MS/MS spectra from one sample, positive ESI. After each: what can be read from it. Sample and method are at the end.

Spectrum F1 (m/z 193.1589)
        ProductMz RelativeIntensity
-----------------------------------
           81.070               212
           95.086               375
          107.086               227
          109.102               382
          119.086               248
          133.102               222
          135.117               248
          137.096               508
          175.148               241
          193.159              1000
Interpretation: Likely formula C13H20O ([M+H]+, ion C13H21O+). Confidence 0.80. Eluted at 9.9 min.
Peaks: 193.159: C13H21O+ precursor; 175.148: C13H19+ (H2O lost); 137.096: C9H13O+ (C4H8 lost); 135.117: C10H15+ (C3H6O lost); 133.102: C10H13+ (C3H8O lost); 119.086: C9H11+ (C4H10O lost); 109.102: C8H13+ (C5H8O lost); 107.086: C8H11+ (C5H10O lost); 95.086: C7H11+ (C6H10O lost); 81.070: C6H9+ (C7H12O lost)
Chance of each structure for C13H20O [M+H]+: beta-ionone, CC(=O)C=CC1=C(C)CCCC1(C)C, p=0.29; 2-methyl-3-(2,6,6-trimethylcyclohex-2-en-1-yl)prop-2-enal, CC(C=O)=CC1C(C)=CCCC1(C)C, p=0.04; 3a,6-dimethyl-6a-propan-2-yl-3,4-dihydro-1H-pentalen-2-one, CC1=CCC2(C)CC(=O)CC12C(C)C, p=0.04; CC(C)=C1CCC2(C)CC(=O)CC12C, p=0.03; other, p=0.60

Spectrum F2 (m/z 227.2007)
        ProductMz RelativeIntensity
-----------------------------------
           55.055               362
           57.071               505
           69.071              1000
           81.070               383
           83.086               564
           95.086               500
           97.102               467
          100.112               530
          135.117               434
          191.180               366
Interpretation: The ion is C14H27O2+. Likely class: Fatty Acyls. Confidence 1.00. Eluted at 9.4 min.
Peaks: 191.180: C14H23+ (2 H2O lost); 97.102: C7H13+ (C7H14O2 lost); 95.086: C7H11+ (C7H16O2 lost); 83.086: C6H11+ (C8H16O2 lost); 81.070: C6H9+ (C8H18O2 lost); 69.071: C5H9+ (C9H18O2 lost); 57.071: C4H9+ (C10H18O2 lost); 55.055: C4H7+ (C10H20O2 lost)

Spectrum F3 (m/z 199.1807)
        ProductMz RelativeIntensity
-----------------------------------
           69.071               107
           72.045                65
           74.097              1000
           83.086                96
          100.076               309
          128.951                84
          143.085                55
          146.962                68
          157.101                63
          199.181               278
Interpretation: Likely formula C11H22N2O ([M+H]+, ion C11H23N2O+). Confidence 0.92. Eluted at 9.6 min.
Peaks: 199.181: C11H23N2O+ precursor; 100.076: C5H10NO+ (C6H13N lost); 83.086: C6H11+ (C5H12N2O lost); 74.097: C4H12N+ (C7H11NO lost); 72.045: C3H6NO+ (C8H17N lost); 69.071: C5H9+ (C6H14N2O lost)
Chance of each structure for C11H22N2O [M+H]+: 3-cyclohexyl-1,1-diethylurea, CCN(CC)C(=O)NC1CCCCC1, p=0.20; other, p=0.80

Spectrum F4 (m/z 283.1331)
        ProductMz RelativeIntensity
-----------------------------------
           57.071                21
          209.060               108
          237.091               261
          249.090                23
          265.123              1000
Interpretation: Likely formula C18H18O3 ([M+H]+, ion C18H19O3+). Confidence 0.84. Eluted at 9.5 min.
Peaks: 265.123: C18H17O2+ (H2O lost); 237.091: C16H13O2+ (C2H6O lost); 209.060: C14H9O2+ (C4H10O lost)

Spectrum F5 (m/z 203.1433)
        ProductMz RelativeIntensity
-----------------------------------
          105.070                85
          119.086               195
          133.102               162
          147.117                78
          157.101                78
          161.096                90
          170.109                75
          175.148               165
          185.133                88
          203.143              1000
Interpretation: The ion is C14H19O+. Confidence 1.00. Eluted at 9.4 min.
Peaks: 203.143: C14H19O+ precursor; 185.133: C14H17+ (H2O lost); 175.148: C13H19+ (CO lost); 170.109: C13H14+•; 161.096: C11H13O+ (C3H6 lost); 157.101: C12H13+ (C2H6O lost); 147.117: C11H15+ (C3H4O lost); 133.102: C10H13+ (C4H6O lost); 119.086: C9H11+ (C5H8O lost); 105.070: C8H9+ (C6H10O lost)

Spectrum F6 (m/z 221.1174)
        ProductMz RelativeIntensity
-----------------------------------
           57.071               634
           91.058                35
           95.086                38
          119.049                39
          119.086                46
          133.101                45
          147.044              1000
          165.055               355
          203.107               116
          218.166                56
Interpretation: Likely formula C13H16O3 ([M+H]+, ion C13H17O3+). Likely class: Cinnamic acids and derivatives. Confidence 0.97. Eluted at 9.7 min.
Peaks: 203.107: C13H15O2+ (H2O lost); 165.055: C9H9O3+ (C4H8 lost); 147.044: C9H7O2+ (C4H10O lost); 133.101: C10H13+ (C3H4O3 lost); 119.086: C9H11+ (C4H6O3 lost); 57.071: C4H9+ (C9H8O3 lost)
Chance of each structure for C13H16O3 [M+H]+: 3-(3-tert-butyl-4-hydroxyphenyl)prop-2-enoic acid, CC(C)(C)c1cc(C=CC(=O)O)ccc1O, p=0.47; 3-(4-butoxyphenyl)prop-2-enoic acid, CCCCOc1ccc(C=CC(=O)O)cc1, p=0.06; 3-(5-tert-butyl-2-hydroxyphenyl)prop-2-enoic acid, CC(C)(C)c1ccc(O)c(C=CC(=O)O)c1, p=0.05; 3-[4-(2-methylpropoxy)phenyl]prop-2-enoic acid, CC(C)COc1ccc(C=CC(=O)O)cc1, p=0.04; other, p=0.38

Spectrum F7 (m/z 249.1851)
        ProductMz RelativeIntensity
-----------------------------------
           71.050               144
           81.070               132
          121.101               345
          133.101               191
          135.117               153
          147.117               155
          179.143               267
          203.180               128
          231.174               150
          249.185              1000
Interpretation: The ion is C16H25O2+. Confidence 1.00. Eluted at 9.5 min.
Peaks: 249.185: C16H25O2+ precursor; 203.180: C15H23+ (CH2O2 lost); 179.143: C12H19O+ (C4H6O lost); 147.117: C11H15+ (C5H10O2 lost); 135.117: C10H15+ (C6H10O2 lost); 133.101: C10H13+ (C6H12O2 lost); 121.101: C9H13+ (C7H12O2 lost); 81.070: C6H9+ (C10H16O2 lost); 71.050: C4H7O+ (C12H18O lost)

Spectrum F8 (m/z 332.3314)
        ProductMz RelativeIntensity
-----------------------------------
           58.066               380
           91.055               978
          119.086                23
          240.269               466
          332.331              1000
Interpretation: The ion is C23H42N+. Likely class: Benzene and substituted derivatives. Confidence 1.00. Eluted at 9.4 min.
Peaks: 332.331: C23H42N+ precursor; 240.269: C16H34N+ (C7H8 lost); 91.055: C7H7+; 58.066: C3H8N+

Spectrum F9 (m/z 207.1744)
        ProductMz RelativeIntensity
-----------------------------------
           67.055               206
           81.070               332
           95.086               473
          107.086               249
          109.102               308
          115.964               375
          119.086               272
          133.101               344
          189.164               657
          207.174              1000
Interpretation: The ion is C14H23O+. Confidence 1.00. Eluted at 9.7 min.
Peaks: 207.174: C14H23O+ precursor; 189.164: C14H21+ (H2O lost); 133.101: C10H13+ (C4H10O lost); 119.086: C9H11+ (C5H12O lost); 109.102: C8H13+ (C6H10O lost); 107.086: C8H11+ (C6H12O lost); 95.086: C7H11+ (C7H12O lost); 81.070: C6H9+ (C8H14O lost); 67.055: C5H7+ (C9H16O lost)

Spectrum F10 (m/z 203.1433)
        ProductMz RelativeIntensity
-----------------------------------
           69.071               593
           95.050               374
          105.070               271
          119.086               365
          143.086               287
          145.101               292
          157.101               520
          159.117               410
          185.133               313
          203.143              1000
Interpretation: The ion is C14H19O+. Confidence 1.00. Eluted at 9.6 min.
Peaks: 203.143: C14H19O+ precursor; 185.133: C14H17+ (H2O lost); 159.117: C12H15+ (C2H4O lost); 157.101: C12H13+ (C2H6O lost); 145.101: C11H13+ (C3H6O lost); 143.086: C11H11+ (C3H8O lost); 119.086: C9H11+ (C5H8O lost); 105.070: C8H9+ (C6H10O lost); 95.050: C6H7O+ (C8H12 lost); 69.071: C5H9+ (C9H10O lost)

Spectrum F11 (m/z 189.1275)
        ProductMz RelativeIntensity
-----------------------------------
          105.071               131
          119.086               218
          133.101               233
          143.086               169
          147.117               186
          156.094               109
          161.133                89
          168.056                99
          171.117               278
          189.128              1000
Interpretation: The ion is C13H17O+. Confidence 1.00. Eluted at 9.4 min.
Peaks: 189.128: C13H17O+ precursor; 171.117: C13H15+ (H2O lost); 161.133: C12H17+ (CO lost); 156.094: C12H12+•; 147.117: C11H15+ (C2H2O lost); 143.086: C11H11+ (C2H6O lost); 133.101: C10H13+ (C3H4O lost); 119.086: C9H11+ (C4H6O lost); 105.071: C8H9+ (C5H8O lost)

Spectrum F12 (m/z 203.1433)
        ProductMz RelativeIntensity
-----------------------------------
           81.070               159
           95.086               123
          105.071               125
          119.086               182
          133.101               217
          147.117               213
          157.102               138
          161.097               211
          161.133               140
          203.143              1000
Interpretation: The ion is C14H19O+. Confidence 1.00. Eluted at 9.5 min.
Peaks: 203.143: C14H19O+ precursor; 161.133: C12H17+ (C2H2O lost); 161.097: C11H13O+ (C3H6 lost); 157.102: C12H13+ (C2H6O lost); 147.117: C11H15+ (C3H4O lost); 133.101: C10H13+ (C4H6O lost); 119.086: C9H11+ (C5H8O lost); 105.071: C8H9+ (C6H10O lost); 95.086: C7H11+ (C7H8O lost); 81.070: C6H9+ (C8H10O lost)

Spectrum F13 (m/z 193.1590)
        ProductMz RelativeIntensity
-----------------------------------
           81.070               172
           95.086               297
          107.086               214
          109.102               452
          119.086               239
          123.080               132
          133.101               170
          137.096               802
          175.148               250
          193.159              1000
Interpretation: The ion is C13H21O+. Confidence 1.00. Eluted at 9.7 min.
Peaks: 193.159: C13H21O+ precursor; 175.148: C13H19+ (H2O lost); 137.096: C9H13O+ (C4H8 lost); 133.101: C10H13+ (C3H8O lost); 123.080: C8H11O+ (C5H10 lost); 119.086: C9H11+ (C4H10O lost); 109.102: C8H13+ (C5H8O lost); 107.086: C8H11+ (C5H10O lost); 95.086: C7H11+ (C6H10O lost); 81.070: C6H9+ (C7H12O lost)

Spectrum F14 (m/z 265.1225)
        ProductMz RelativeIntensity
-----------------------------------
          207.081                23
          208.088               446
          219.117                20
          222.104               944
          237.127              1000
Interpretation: The ion is C18H17O2+. Confidence 0.99. Eluted at 9.3 min.
Peaks: 237.127: C17H17O+ (CO lost); 222.104: C16H14O+•; 208.088: C15H12O+•

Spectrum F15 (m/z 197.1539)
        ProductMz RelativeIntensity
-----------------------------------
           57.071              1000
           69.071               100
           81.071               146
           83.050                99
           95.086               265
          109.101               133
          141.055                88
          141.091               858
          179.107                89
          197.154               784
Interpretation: The ion is C12H21O2+. Confidence 1.00. Eluted at 9.5 min.
Peaks: 197.154: C12H21O2+ precursor; 141.091: C8H13O2+ (C4H8 lost); 109.101: C8H13+ (C4H8O2 lost); 95.086: C7H11+ (C5H10O2 lost); 83.050: C5H7O+ (C7H14O lost); 81.071: C6H9+ (C6H12O2 lost); 69.071: C5H9+ (C7H12O2 lost); 57.071: C4H9+ (C8H12O2 lost)

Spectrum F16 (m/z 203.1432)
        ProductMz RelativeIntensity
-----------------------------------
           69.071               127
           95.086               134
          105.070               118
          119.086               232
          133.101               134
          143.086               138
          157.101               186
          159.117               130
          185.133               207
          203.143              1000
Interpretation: The ion is C14H19O+. Confidence 1.00. Eluted at 9.8 min.
Peaks: 203.143: C14H19O+ precursor; 185.133: C14H17+ (H2O lost); 159.117: C12H15+ (C2H4O lost); 157.101: C12H13+ (C2H6O lost); 143.086: C11H11+ (C3H8O lost); 133.101: C10H13+ (C4H6O lost); 119.086: C9H11+ (C5H8O lost); 105.070: C8H9+ (C6H10O lost); 95.086: C7H11+ (C7H8O lost); 69.071: C5H9+ (C9H10O lost)

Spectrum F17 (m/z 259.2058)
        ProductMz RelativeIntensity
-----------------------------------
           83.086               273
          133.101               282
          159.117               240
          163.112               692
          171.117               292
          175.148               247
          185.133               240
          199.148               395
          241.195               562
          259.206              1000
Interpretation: The ion is C18H27O+. Confidence 1.00. Eluted at 10.1 min.
Peaks: 259.206: C18H27O+ precursor; 241.195: C18H25+ (H2O lost); 199.148: C15H19+ (C3H8O lost); 185.133: C14H17+ (C4H10O lost); 175.148: C13H19+ (C5H8O lost); 171.117: C13H15+ (C5H12O lost); 163.112: C11H15O+ (C7H12 lost); 159.117: C12H15+ (C6H12O lost); 133.101: C10H13+ (C8H14O lost); 83.086: C6H11+ (C12H16O lost)

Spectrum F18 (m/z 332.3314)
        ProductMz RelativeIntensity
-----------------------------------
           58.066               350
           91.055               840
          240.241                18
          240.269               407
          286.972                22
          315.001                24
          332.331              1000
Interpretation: The ion is C23H42N+. Likely class: Benzene and substituted derivatives. Confidence 1.00. Eluted at 9.6 min.
Peaks: 332.331: C23H42N+ precursor; 240.269: C16H34N+ (C7H8 lost); 91.055: C7H7+; 58.066: C3H8N+

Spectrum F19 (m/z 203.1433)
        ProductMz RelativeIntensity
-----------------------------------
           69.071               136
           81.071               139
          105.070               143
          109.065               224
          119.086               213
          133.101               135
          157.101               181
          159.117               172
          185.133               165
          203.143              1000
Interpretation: The ion is C14H19O+. Confidence 1.00. Eluted at 9.8 min.
Peaks: 203.143: C14H19O+ precursor; 185.133: C14H17+ (H2O lost); 159.117: C12H15+ (C2H4O lost); 157.101: C12H13+ (C2H6O lost); 133.101: C10H13+ (C4H6O lost); 119.086: C9H11+ (C5H8O lost); 109.065: C7H9O+ (C7H10 lost); 105.070: C8H9+ (C6H10O lost); 81.071: C6H9+ (C8H10O lost); 69.071: C5H9+ (C9H10O lost)

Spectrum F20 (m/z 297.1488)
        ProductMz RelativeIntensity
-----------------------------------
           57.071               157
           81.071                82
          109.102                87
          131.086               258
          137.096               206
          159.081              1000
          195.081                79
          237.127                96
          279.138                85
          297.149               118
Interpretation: The ion is C19H21O3+. Confidence 0.99. Eluted at 9.5 min.
Peaks: 297.149: C19H21O3+ precursor; 279.138: C19H19O2+ (H2O lost); 195.081: C14H11O+ (C5H10O2 lost); 159.081: C11H11O+ (C8H10O2 lost); 137.096: C9H13O+ (C10H8O2 lost); 131.086: C10H11+ (C9H10O3 lost); 109.102: C8H13+ (C11H8O3 lost); 81.071: C6H9+; 57.071: C4H9+

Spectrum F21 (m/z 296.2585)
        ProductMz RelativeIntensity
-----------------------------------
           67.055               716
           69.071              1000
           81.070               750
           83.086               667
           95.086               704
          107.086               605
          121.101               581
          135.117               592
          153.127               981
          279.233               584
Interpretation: The ion is C18H34NO2+. Confidence 0.99. Eluted at 10.0 min.
Peaks: 279.233: C18H31O2+ (NH3 lost); 153.127: C10H17O+ (C8H17NO lost); 135.117: C10H15+ (C8H19NO2 lost); 121.101: C9H13+ (C9H21NO2 lost); 107.086: C8H11+ (C10H23NO2 lost); 95.086: C7H11+; 83.086: C6H11+; 81.070: C6H9+; 69.071: C5H9+; 67.055: C5H7+

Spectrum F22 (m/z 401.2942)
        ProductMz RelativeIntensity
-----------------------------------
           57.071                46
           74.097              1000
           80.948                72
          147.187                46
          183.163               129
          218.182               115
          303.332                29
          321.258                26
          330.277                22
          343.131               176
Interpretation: No annotation. Eluted at 10.1 min.

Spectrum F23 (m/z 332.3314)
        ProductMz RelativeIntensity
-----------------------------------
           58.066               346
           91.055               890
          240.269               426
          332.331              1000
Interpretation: Benzyl-dimethyl-tetradecylammonium, CCCCCCCCCCCCCC[N+](C)(C)Cc1ccccc1 or a close isomer (C23H42N, [M]+). Likely class: Benzene and substituted derivatives. Confidence 0.97. Eluted at 9.5 min.
Peaks: 332.331: C23H42N+ precursor; 240.269: C16H34N+ (C7H8 lost); 91.055: C7H7+; 58.066: C3H8N+
Chance of each structure for C23H42N [M]+: Benzyl-dimethyl-tetradecylammonium, CCCCCCCCCCCCCC[N+](C)(C)Cc1ccccc1, p=0.97; other, p=0.03

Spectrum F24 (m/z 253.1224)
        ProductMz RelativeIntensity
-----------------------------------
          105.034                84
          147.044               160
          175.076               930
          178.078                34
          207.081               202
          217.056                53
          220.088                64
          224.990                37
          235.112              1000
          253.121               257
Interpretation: Likely formula C17H16O2 ([M+H]+, ion C17H17O2+). Confidence 0.98. Eluted at 9.3 min.
Peaks: 253.121: C17H17O2+ precursor; 235.112: C17H15O+ (H2O lost); 207.081: C15H11O+ (C2H6O lost); 175.076: C11H11O2+ (C6H6 lost); 147.044: C9H7O2+ (C8H10 lost); 105.034: C7H5O+ (C10H12O lost)

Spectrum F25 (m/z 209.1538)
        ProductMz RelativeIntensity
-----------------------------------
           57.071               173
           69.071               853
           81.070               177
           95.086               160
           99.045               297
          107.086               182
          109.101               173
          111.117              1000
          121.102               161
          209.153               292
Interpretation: The ion is C13H21O2+. Confidence 0.99. Eluted at 9.3 min.
Peaks: 209.153: C13H21O2+ precursor; 121.102: C9H13+ (C4H8O2 lost); 111.117: C8H15+ (C5H6O2 lost); 109.101: C8H13+ (C5H8O2 lost); 107.086: C8H11+ (C5H10O2 lost); 99.045: C5H7O2+ (C8H14 lost); 95.086: C7H11+ (C6H10O2 lost); 81.070: C6H9+ (C7H12O2 lost); 69.071: C5H9+ (C8H12O2 lost); 57.071: C4H9+ (C9H12O2 lost)

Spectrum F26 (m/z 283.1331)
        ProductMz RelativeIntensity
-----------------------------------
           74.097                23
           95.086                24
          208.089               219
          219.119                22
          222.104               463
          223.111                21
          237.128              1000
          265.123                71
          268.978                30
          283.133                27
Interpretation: Likely formula C18H18O3 ([M+H]+, ion C18H19O3+). Confidence 0.75. Eluted at 9.3 min.
Peaks: 283.133: C18H19O3+ precursor; 265.123: C18H17O2+ (H2O lost); 237.128: C17H17O+ (CH2O2 lost); 222.104: C16H14O+•; 208.089: C15H12O+•

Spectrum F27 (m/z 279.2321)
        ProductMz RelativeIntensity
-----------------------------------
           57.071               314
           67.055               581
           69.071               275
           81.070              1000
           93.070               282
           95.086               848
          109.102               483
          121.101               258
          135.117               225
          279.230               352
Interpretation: The ion is C18H31O2+. Likely class: Fatty Acyls. Confidence 1.00. Eluted at 10.2 min.
Peaks: 279.230: C18H31O2+ precursor; 135.117: C10H15+ (C8H16O2 lost); 121.101: C9H13+ (C9H18O2 lost); 109.102: C8H13+ (C10H18O2 lost); 95.086: C7H11+ (C11H20O2 lost); 93.070: C7H9+ (C11H22O2 lost); 81.070: C6H9+ (C12H22O2 lost); 69.071: C5H9+; 67.055: C5H7+; 57.071: C4H9+

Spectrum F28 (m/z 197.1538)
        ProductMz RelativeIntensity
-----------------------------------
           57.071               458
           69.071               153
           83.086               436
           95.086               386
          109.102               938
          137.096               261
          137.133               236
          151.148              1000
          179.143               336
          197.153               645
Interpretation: Likely formula C12H20O2 ([M+H]+, ion C12H21O2+). Confidence 0.80. Eluted at 9.6 min.
Peaks: 197.153: C12H21O2+ precursor; 179.143: C12H19O+ (H2O lost); 151.148: C11H19+ (CH2O2 lost); 137.133: C10H17+ (C2H4O2 lost); 137.096: C9H13O+ (C3H8O lost); 109.102: C8H13+ (C4H8O2 lost); 95.086: C7H11+ (C5H10O2 lost); 83.086: C6H11+ (C6H10O2 lost); 69.071: C5H9+ (C7H12O2 lost); 57.071: C4H9+ (C8H12O2 lost)

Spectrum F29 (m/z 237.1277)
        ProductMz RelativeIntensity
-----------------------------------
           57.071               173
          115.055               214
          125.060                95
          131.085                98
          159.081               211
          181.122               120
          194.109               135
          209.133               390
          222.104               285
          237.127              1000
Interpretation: The ion is C17H17O+. Confidence 0.95. Eluted at 9.5 min.
Peaks: 237.127: C17H17O+ precursor; 222.104: C16H14O+•; 209.133: C16H17+ (CO lost); 194.109: C15H14+•; 159.081: C11H11O+ (C6H6 lost); 131.085: C10H11+ (C7H6O lost); 115.055: C9H7+ (C8H10O lost); 57.071: C4H9+ (C13H8O lost)

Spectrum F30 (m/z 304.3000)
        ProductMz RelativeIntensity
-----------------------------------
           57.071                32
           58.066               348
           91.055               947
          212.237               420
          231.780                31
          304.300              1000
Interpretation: Benzododecinium, CCCCCCCCCCCC[N+](C)(C)Cc1ccccc1 or a close isomer (C21H38N, [M]+). Likely class: Benzene and substituted derivatives. Confidence 0.97. Eluted at 9.3 min.
Peaks: 304.300: C21H38N+ precursor; 212.237: C14H30N+ (C7H8 lost); 91.055: C7H7+; 58.066: C3H8N+
Chance of each structure for C21H38N [M]+: Benzododecinium, CCCCCCCCCCCC[N+](C)(C)Cc1ccccc1, p=0.97; other, p=0.03

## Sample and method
Source given for the study: environmental samples
Acquired on: Q Exactive HF
Study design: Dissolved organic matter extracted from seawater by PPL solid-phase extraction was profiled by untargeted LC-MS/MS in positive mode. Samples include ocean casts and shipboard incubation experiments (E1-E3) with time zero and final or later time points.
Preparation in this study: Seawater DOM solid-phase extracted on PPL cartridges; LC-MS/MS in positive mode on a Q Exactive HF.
Setting: incubation experiment E1
Extract: PPL solid-phase extraction
Method: LC-MS/MS positive mode, Q Exactive HF
Material: seawater dissolved organic matter
Project: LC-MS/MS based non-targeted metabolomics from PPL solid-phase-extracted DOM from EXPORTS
